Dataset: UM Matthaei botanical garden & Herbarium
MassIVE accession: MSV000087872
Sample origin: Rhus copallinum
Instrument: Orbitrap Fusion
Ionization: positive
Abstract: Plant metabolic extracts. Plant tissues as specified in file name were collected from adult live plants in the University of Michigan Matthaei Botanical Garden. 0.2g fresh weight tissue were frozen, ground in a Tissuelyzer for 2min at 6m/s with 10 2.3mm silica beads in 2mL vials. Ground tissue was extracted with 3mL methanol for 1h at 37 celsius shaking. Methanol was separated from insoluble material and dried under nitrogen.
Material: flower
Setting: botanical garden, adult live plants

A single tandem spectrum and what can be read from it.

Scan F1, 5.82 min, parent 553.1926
137.0235	12	C7H5O3+
153.0548	5	C8H9O3+
163.0391	7	C9H7O3+
181.0497	8	C9H9O4+
207.0288	5	C10H7O5+
245.0812	12	C14H13O4+
273.0755	100	C15H13O5+
291.0866	23	C15H15O6+
317.0664	11	C16H13O7+
334.0409	7
347.1483	20	C19H23O6+
373.1281	9	C20H21O7+
Call: Composition C26H33O13+; not identified further.
